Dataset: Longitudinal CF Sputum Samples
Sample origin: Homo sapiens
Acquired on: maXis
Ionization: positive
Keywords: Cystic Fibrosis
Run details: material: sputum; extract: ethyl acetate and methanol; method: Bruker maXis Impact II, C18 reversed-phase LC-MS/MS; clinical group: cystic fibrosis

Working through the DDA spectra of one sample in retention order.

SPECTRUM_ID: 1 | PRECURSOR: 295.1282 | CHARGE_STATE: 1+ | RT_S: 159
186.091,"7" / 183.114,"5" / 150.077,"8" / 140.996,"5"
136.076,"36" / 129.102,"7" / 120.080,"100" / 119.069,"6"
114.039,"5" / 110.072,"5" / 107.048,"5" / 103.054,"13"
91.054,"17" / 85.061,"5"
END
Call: C14H19N2O5+; most likely C14H18N2O5 as [M+H]+. No structure assigned.
Chance of each structure for C14H18N2O5 [M+H]+: Glutamylphenylalanine, NC(CCC(=O)NC(Cc1ccccc1)C(=O)O)C(=O)O: 15%; CC(=O)NC(CO)C(=O)NC(Cc1ccccc1)C(=O)O: 7%; other: 78%
Peak formulas, by exact mass: 186.091 C12H12NO+ loss of C2H7NO4; 136.076 C8H10NO+ loss of C6H9NO4; 129.102 C6H13N2O+ loss of C8H6O4; 120.080 C8H10N+ loss of C6H9NO5; 119.069 C5H11O3+ loss of C9H8N2O2; 103.054 C8H7+ loss of C6H12N2O5; 91.054 C7H7+

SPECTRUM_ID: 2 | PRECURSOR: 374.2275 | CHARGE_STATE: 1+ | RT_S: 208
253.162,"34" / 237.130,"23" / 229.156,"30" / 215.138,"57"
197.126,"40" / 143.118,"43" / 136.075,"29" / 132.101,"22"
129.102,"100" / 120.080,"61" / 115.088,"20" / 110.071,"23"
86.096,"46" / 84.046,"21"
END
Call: C17H32N3O6+; most likely C17H31N3O6 as [M+H]+. No structure assigned.
Peak formulas, by exact mass: 229.156 C14H19N3+•; 215.138 C10H19N2O3+ loss of C7H13NO3; 143.118 C7H15N2O+; 136.075 C8H10NO+; 132.101 C6H14NO2+; 129.102 C6H13N2O+; 120.080 C8H10N+; 110.071 C5H8N3+; 86.096 C5H12N+

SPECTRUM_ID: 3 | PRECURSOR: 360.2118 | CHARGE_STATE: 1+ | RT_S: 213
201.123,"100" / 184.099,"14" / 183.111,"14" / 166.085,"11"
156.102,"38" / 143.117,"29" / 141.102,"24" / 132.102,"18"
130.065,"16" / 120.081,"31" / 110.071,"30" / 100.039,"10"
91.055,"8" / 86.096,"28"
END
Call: C16H30N3O6+; most likely C16H29N3O6 as [M+H]+. No structure assigned.
Peak formulas, by exact mass: 201.123 C9H17N2O3+ loss of C7H13NO3; 184.099 C12H12N2+•; 183.111 C9H15N2O2+ loss of C7H15NO4; 156.102 C8H14NO2+; 143.117 C7H15N2O+; 141.102 C7H13N2O+; 132.102 C6H14NO2+; 130.065 C9H8N+; 120.081 C8H10N+; 110.071 C5H8N3+; 100.039 C4H6NO2+; 86.096 C5H12N+

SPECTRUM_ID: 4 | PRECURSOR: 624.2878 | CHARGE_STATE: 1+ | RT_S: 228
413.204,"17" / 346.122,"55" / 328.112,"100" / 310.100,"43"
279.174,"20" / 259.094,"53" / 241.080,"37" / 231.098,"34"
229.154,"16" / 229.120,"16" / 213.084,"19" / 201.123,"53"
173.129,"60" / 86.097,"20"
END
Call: C28H42N5O11+; most likely C28H41N5O11 as [M+H]+. No structure assigned.
Chance of each structure for C28H41N5O11 [M+H]+: CCC(C)C(NC(=O)C(CO)NC(=O)C(CCC(=O)O)NC(=O)C(N)CCC(=O)O)C(=O)NC(Cc1ccccc1)C(=O)O (in silico): 7%; CC(C)CC(NC(=O)C(CO)NC(=O)C(CCC(=O)O)NC(=O)C(N)CCC(=O)O)C(=O)NC(Cc1ccccc1)C(=O)O (in silico): 3%; other: 90%
Peak formulas, by exact mass: 279.174 C20H23O+; 259.094 C13H13N3O3+•; 241.080 C8H11N5O4+•; 229.154 C11H21N2O3+; 229.120 C13H15N3O+•; 201.123 C9H17N2O3+; 173.129 C8H17N2O2+; 86.097 C5H12N+

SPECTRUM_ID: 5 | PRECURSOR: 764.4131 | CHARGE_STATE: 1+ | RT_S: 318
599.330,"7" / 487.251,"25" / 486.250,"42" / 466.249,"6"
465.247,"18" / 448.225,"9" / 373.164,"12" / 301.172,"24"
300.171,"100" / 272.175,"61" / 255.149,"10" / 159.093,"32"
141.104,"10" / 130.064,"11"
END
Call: C43H54N7O6+; most likely C43H53N7O6 as [M+H]+. No structure assigned.
Peak formulas, by exact mass: 487.251 C34H33NO2+•; 486.250 C28H32N5O3+; 300.171 C17H22N3O2+; 272.175 C16H22N3O+; 255.149 C16H19N2O+; 130.064 C9H8N+

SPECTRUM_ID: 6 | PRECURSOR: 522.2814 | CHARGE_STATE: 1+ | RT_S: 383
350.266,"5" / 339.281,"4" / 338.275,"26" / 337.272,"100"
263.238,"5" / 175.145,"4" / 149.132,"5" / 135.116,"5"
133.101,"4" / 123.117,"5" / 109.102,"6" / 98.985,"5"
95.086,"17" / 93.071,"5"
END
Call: The ion is C24H45NO9P+.
Peak formulas, by exact mass: 337.272 C21H37O3+ loss of C3H8NO6P; 149.132 C11H17+; 135.116 C10H15+; 133.101 C10H13+; 123.117 C9H15+; 109.102 C8H13+; 98.985 H4O4P+; 95.086 C7H11+

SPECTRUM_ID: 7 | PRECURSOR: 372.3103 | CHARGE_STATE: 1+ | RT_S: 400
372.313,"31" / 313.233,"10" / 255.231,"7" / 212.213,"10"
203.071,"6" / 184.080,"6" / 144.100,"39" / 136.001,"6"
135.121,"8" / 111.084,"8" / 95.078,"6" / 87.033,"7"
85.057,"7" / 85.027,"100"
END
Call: The ion is C21H42NO4+. Likely class: Fatty Acyls.
Peak formulas, by exact mass: 372.313 C21H42NO4+ (precursor); 255.231 C16H31O2+ loss of C5H11NO2; 85.027 C4H5O2+

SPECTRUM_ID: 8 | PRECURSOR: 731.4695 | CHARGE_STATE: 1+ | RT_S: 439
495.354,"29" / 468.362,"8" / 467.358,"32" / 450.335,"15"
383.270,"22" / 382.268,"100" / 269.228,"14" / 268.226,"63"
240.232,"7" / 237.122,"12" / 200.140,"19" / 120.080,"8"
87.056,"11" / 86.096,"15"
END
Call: C38H63N6O8+; most likely C38H62N6O8 as [M+H]+. No structure assigned.
Chance of each structure for C38H62N6O8 [M+H]+: CCCCCCCCCCCCCC(=O)NCC(=O)NC(CC(N)=O)C(=O)NC(C(=O)NC(Cc1ccccc1)C(=O)NC(C)C(=O)O)C(C)CC (in silico): 13%; other: 87%
Peak formulas, by exact mass: 495.354 C26H47N4O5+; 450.335 C30H44NO2+; 382.268 C20H36N3O4+; 268.226 C16H30NO2+; 240.232 C15H30NO+; 237.122 C12H17N2O3+; 120.080 C8H10N+; 87.056 C3H7N2O+; 86.096 C5H12N+
